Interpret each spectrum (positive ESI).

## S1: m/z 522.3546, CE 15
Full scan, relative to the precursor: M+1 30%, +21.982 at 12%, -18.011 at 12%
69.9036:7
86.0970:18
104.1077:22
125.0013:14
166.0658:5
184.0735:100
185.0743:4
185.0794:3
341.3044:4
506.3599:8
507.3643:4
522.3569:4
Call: Fragments are those of a lysophosphatidylcholine. Mass fits LPC 18:1, C26H52NO7P, as [M+H]+. Eluted at 8.8 min.
Peaks: m/z 86.0970 C5H12N+; m/z 104.1077 C5H14NO+; m/z 125.0013 C2H6O4P+; m/z 166.0658 C12H8N+; m/z 184.0735 C5H15NO4P+; m/z 341.3044 C21H41O3+; m/z 522.3569 C26H53NO7P+ precursor

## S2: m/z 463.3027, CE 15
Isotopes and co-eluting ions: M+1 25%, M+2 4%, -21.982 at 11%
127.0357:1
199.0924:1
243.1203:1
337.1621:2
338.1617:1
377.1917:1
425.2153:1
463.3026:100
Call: Likely formula C25H44O6 ([M+Na]+, ion C25H44NaO6+). Eluted at 9.1 min.
Peaks: m/z 127.0357 C4H8NaO3+; m/z 243.1203 C10H20NaO5+; m/z 337.1621 C16H26NaO6+; m/z 377.1917 C19H30NaO6+ loss of C6H14; m/z 463.3026 C25H44NaO6+ precursor
Ranked candidates for C25H44O6 [M+Na]+: CCCCCCC(C)(C)c1ccc(OCCOCCOCCOCCOCCO)cc1: 0.28; CCC(C)(CC(C)(C)C)c1ccc(OCCOCCOCCOCCOCCO)cc1 (in silico): 0.04; none of these: 0.68

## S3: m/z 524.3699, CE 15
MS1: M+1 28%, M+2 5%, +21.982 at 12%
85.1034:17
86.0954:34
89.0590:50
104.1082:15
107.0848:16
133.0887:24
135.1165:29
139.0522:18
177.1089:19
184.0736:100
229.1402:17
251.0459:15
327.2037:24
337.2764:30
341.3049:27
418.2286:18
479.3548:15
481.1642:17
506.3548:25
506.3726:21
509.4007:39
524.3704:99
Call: Lipid: LPC 18:0 (C26H54NO7P, [M+H]+). Eluted at 9.2 min.
Peaks: m/z 86.0954 C5H12N+; m/z 104.1082 C5H14NO+; m/z 107.0848 C8H11+; m/z 135.1165 C10H15+; m/z 139.0522 C4H12O3P+; m/z 184.0736 C5H15NO4P+; m/z 341.3049 C21H41O3+; m/z 479.3548 C25H52O6P+ loss of CH3NO; m/z 524.3704 C26H55NO7P+ precursor

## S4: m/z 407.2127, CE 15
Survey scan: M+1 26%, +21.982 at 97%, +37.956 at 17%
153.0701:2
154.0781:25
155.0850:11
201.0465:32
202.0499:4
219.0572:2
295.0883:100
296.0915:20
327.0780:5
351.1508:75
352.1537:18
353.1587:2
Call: Likely formula C26H31O2P ([M+H]+, ion C26H32O2P+). Class: Benzene and substituted derivatives. Eluted at 9.4 min.
Peaks: m/z 295.0883 C18H16O2P+; m/z 351.1508 C22H24O2P+ loss of C4H8
Ranked candidates for C26H31O2P [M+H]+: (2,4-ditert-butylphenoxy)-(4-phenylphenyl)phosphinous acid, CC(C)(C)c1ccc(OP(O)c2ccc(-c3ccccc3)cc2)c(C(C)(C)C)c1: 0.10; none of these: 0.90

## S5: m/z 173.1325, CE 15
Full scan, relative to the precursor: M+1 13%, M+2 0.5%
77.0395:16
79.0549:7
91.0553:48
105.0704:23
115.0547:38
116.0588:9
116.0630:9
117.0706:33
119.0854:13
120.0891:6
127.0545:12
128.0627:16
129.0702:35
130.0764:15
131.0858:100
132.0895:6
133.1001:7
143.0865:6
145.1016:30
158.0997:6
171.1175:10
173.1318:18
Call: Ion formula C13H17+; adduct and structure open. Eluted at 9.6 min.
Peaks: m/z 77.0395 C6H5+ loss of C7H12; m/z 79.0549 C6H7+ loss of C7H10; m/z 91.0553 C7H7+ loss of C6H10; m/z 105.0704 C8H9+ loss of C5H8; m/z 115.0547 C9H7+ loss of C4H10; m/z 117.0706 C9H9+ loss of C4H8; m/z 119.0854 C9H11+ loss of C4H6; m/z 129.0702 C10H9+ loss of C3H8; m/z 131.0858 C10H11+ loss of C3H6; m/z 143.0865 C11H11+ loss of C2H6; m/z 145.1016 C11H13+ loss of C2H4; m/z 173.1318 C13H17+ precursor

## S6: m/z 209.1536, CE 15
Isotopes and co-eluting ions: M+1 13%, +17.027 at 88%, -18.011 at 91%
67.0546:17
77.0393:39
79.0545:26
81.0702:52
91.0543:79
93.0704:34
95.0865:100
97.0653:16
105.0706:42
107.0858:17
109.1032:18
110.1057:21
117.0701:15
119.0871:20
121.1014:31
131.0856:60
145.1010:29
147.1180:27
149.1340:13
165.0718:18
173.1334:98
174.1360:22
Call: Likely formula C13H20O2 ([M+H]+, ion C13H21O2+). Eluted at 9.6 min.
Peaks: m/z 67.0546 C5H7+; m/z 77.0393 C6H5+; m/z 79.0545 C6H7+; m/z 81.0702 C6H9+; m/z 91.0543 C7H7+; m/z 93.0704 C7H9+; m/z 95.0865 C7H11+; m/z 97.0653 C6H9O+; m/z 105.0706 C8H9+; m/z 107.0858 C8H11+; m/z 119.0871 C9H11+ loss of C4H10O2; m/z 121.1014 C9H13+ loss of C4H8O2; m/z 131.0856 C10H11+ loss of C3H10O2; m/z 145.1010 C11H13+ loss of C2H8O2; m/z 147.1180 C11H15+ loss of C2H6O2; m/z 149.1340 C11H17+ loss of C2H4O2; m/z 173.1334 C13H17+ loss of 2 H2O

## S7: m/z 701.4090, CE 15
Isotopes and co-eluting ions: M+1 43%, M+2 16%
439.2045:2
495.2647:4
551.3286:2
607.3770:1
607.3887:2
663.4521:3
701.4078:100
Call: Ion formula C42H63KO4P+; adduct and structure open. Another ion of the same compound would help confirm this. Eluted at 12.5 min.

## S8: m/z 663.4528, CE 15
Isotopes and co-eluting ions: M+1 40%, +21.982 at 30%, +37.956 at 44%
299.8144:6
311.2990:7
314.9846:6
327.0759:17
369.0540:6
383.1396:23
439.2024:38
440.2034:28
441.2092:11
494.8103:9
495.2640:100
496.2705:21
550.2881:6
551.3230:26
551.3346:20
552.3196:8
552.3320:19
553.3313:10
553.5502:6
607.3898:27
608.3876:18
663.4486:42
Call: Ion formula C42H64O4P+; adduct and structure open. Eluted at 12.8 min.
Peaks: m/z 383.1396 C22H24O4P+; m/z 439.2024 C26H32O4P+; m/z 495.2640 C30H40O4P+; m/z 551.3346 C34H48O4P+; m/z 607.3898 C38H56O4P+ loss of C4H8
Ranked candidates for C42H63O4P [M+H]+: Tris(2,4-di-tert-butylphenyl)phosphate, CC(C)(C)c1ccc(OP(=O)(Oc2ccc(C(C)(C)C)cc2C(C)(C)C)Oc2ccc(C(C)(C)C)cc2C(C)(C)C)c(C(C)(C)C)c1: 0.22; tris(2,6-ditert-butylphenyl) phosphate, CC(C)(C)c1cccc(C(C)(C)C)c1OP(=O)(Oc1c(C(C)(C)C)cccc1C(C)(C)C)Oc1c(C(C)(C)C)cccc1C(C)(C)C: 0.04; none of these: 0.74

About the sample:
Mass spectrometer: Waters SYNAPT G2-S
